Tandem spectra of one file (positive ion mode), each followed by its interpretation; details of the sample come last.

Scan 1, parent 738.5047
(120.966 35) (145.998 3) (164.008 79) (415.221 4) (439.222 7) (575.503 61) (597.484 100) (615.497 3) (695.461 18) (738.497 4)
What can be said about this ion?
C39H74NNaO8P+; most likely C39H74NO8P as [M+Na]+. No structure assigned. Class: Glycerophospholipids. Confidence 0.94. It comes off at 667 s.
Peak formulas, by exact mass: m/z 164.008 C2H8NNaO4P+; m/z 415.221 C19H37NaO6P+; m/z 575.503 C37H67O4+ (loss of C2H7NNaO4P); m/z 695.461 C37H69NaO8P+ (loss of C2H5N); m/z 738.497 precursor

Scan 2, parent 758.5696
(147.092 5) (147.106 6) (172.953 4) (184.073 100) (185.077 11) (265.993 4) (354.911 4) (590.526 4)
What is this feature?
phosphatidylcholine; PC 34:2; C42H80NO8P; [M+H]+. It comes off at 718 s.
Peak formulas, by exact mass: m/z 184.073 C5H15NO4P+; m/z 590.526 C34H73NO4P+ (loss of C8H8O4)

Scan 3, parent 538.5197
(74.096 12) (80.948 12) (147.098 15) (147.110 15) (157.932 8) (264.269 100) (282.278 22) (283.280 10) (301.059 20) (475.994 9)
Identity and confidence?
[M+H]+ of Cer 18:1;O2/16:0, C34H67NO3 (rule-based lipid annotation). It comes off at 744 s.
Peak formulas, by exact mass: m/z 74.096 C4H12N+; m/z 264.269 C18H34N+; m/z 282.278 C18H36NO+

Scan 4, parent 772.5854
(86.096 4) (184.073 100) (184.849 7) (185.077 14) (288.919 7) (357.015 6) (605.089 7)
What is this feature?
The ion is C43H83NO8P+. Confidence 1.00. It comes off at 727 s.
Peak formulas, by exact mass: m/z 184.073 C5H15NO4P+

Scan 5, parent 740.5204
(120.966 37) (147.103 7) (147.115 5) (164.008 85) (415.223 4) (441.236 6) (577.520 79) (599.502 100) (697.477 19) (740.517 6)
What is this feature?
C39H76NNaO8P+; most likely C39H76NO8P as [M+Na]+. No structure assigned. Confidence 0.92. It comes off at 741 s.
Peak formulas, by exact mass: m/z 164.008 C2H8NNaO4P+; m/z 415.223 C21H36O6P+; m/z 441.236 C21H39NaO6P+; m/z 599.502 C37H68NaO4+ (loss of C2H8NO4P); m/z 697.477 C37H71NaO8P+ (loss of C2H5N); m/z 740.517 precursor

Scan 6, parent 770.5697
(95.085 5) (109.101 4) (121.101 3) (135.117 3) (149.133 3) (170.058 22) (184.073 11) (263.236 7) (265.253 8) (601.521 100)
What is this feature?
Lipid PE 38:3 (C43H80NO8P, [M+H]+); chains and positions are not fixed. Confidence 0.96. It comes off at 684 s.
Peak formulas, by exact mass: m/z 95.085 C7H11+; m/z 109.101 C8H13+; m/z 170.058 C4H13NO4P+; m/z 184.073 C5H15NO4P+; m/z 263.236 C18H31O+; m/z 601.521 C42H67NO+•

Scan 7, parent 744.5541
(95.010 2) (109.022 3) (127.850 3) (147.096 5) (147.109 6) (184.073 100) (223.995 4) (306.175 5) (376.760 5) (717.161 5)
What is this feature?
The ion is C41H79NO8P+. Confidence 1.00. It comes off at 622 s.
Peak formulas, by exact mass: m/z 184.073 C5H15NO4P+

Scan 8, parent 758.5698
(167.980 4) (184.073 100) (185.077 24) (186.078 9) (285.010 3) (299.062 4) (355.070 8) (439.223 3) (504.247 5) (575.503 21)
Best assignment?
Level 3: PC 34:2 | C42H80NO8P | [M+H]+. It comes off at 669 s.
Peak formulas, by exact mass: m/z 184.073 C5H15NO4P+; m/z 575.503 C37H67O4+ (loss of C5H14NO4P)

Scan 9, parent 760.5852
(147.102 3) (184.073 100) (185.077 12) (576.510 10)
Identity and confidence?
phosphatidylcholine; PC 34:1; C42H82NO8P; [M+H]+. It comes off at 756 s.
Peak formulas, by exact mass: m/z 184.073 C5H15NO4P+; m/z 576.510 C33H71NO4P+ (loss of C9H12O4)

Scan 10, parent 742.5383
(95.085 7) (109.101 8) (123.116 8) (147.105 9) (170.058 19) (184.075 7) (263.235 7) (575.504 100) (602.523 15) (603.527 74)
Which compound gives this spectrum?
The ion is C41H77NO8P+. Confidence 0.98. It comes off at 682 s.
Peak formulas, by exact mass: m/z 95.085 C7H11+; m/z 109.101 C8H13+; m/z 123.116 C9H15+; m/z 170.058 C4H13NO4P+; m/z 184.075 C12H10NO+

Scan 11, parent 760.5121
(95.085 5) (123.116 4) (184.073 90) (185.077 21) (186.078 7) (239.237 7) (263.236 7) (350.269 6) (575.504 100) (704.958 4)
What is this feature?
PS 34:2, C40H74NO10P, [M+H]+; phosphatidylserine by its class-specific fragments. It comes off at 693 s.
Peak formulas, by exact mass: m/z 95.085 C7H11+; m/z 123.116 C9H15+; m/z 239.237 C16H31O+; m/z 263.236 C18H31O+; m/z 350.269 C21H36NO3+; m/z 575.504 C37H67O4+ (loss of C3H8NO6P)

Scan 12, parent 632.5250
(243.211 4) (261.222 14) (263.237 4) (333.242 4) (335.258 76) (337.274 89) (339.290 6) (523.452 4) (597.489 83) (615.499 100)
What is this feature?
[M+NH4]+ of DG 18:2_18:3, C39H66O5 (rule-based lipid annotation). It comes off at 699 s.
Peak formulas, by exact mass: m/z 261.222 C18H29O+; m/z 333.242 C21H33O3+; m/z 615.499 C39H67O5+ (loss of NH3)

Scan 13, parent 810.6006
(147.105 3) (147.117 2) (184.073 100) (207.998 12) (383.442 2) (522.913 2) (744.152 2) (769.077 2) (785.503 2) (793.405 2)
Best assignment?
PC 38:4, C46H84NO8P, [M+H]+; phosphatidylcholine by its class-specific fragments. It comes off at 714 s.
Peak formulas, by exact mass: m/z 184.073 C5H15NO4P+

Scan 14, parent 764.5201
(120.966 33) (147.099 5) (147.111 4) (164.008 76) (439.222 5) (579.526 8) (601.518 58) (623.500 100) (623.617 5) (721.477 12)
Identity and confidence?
C41H76NNaO8P+; most likely C41H76NO8P as [M+Na]+. No structure assigned. Class: Glycerophospholipids. Confidence 0.97. It comes off at 679 s.
Peak formulas, by exact mass: m/z 164.008 C2H8NNaO4P+; m/z 601.518 C39H69O4+ (loss of C2H7NNaO4P); m/z 721.477 C39H71NaO8P+ (loss of C2H5N)

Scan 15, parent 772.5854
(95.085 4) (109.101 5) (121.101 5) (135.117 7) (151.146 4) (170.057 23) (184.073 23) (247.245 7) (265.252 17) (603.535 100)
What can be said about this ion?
C43H83NO8P+; most likely C43H82NO8P as [M+H]+. No structure assigned. Confidence 0.97. It comes off at 753 s.
Peak formulas, by exact mass: m/z 95.085 C7H11+; m/z 109.101 C8H13+; m/z 121.101 C9H13+; m/z 135.117 C10H15+; m/z 170.057 C4H13NO4P+; m/z 184.073 C5H15NO4P+; m/z 265.252 C18H33O+; m/z 603.535 C39H71O4+ (loss of C4H12NO4P)
Possible structures for C43H82NO8P [M+H]+ (probability): 0.12 CCCCCCCCC=CCCCCCCCC(=O)OCC(COP(=O)(O)OCCN(C)C)OC(=O)CCCCCCCC=CCCCCCCCC; 0.88 not listed

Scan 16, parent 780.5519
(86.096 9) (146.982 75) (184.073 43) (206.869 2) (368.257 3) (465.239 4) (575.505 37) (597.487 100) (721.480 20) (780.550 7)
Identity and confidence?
C42H80NNaO8P+; most likely C42H80NO8P as [M+Na]+. No structure assigned. Class: Glycerophospholipids. Confidence 0.97. It comes off at 672 s.
Peak formulas, by exact mass: m/z 86.096 C5H12N+; m/z 146.982 C2H5NaO4P+; m/z 575.505 C40H65NO+•; m/z 597.487 C39H65O4+ (loss of C3H15NNaO4P); m/z 780.550 precursor

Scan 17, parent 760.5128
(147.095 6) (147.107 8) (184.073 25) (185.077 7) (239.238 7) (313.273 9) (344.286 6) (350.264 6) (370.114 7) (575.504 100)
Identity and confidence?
Level 3: PS 34:2 | C40H74NO10P | [M+H]+. It comes off at 732 s.
Peak formulas, by exact mass: m/z 313.273 C19H37O3+

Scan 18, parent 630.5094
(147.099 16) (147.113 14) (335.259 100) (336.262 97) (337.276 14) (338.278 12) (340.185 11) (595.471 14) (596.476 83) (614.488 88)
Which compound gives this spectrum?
[M+NH4]+ of DG 18:3_18:3, C39H64O5 (rule-based lipid annotation). It comes off at 623 s.
Peak formulas, by exact mass: m/z 337.276 C24H35N+•; m/z 595.471 C39H63O4+ (loss of H2O + NH3); m/z 614.488 C39H66O5+•

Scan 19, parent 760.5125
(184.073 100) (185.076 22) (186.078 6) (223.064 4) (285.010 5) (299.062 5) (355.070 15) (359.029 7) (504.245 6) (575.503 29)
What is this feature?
C40H75NO10P+; most likely C40H74NO10P as [M+H]+. No structure assigned. Confidence 0.98. It comes off at 663 s.
Peak formulas, by exact mass: m/z 184.073 C5H15NO4P+; m/z 575.503 C37H67O4+ (loss of C3H8NO6P)

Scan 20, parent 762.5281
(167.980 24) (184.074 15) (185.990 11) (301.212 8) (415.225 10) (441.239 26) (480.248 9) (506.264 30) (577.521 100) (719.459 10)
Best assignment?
Fragments are those of a phosphatidylserine. Mass fits PS 34:1, C40H76NO10P, as [M+H]+. It comes off at 739 s.
Peak formulas, by exact mass: m/z 415.225 C21H36O6P+; m/z 506.264 C24H43O9P+•

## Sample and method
Acquired on: Orbitrap ID-X
Run type: pooled QC
Method: reverse phase, positive mode, MS/MS without DDA, Orbitrap ID-X
Dataset: Komagataella phaffii lipids RP IDX
Keywords: yeast, RP, lipids
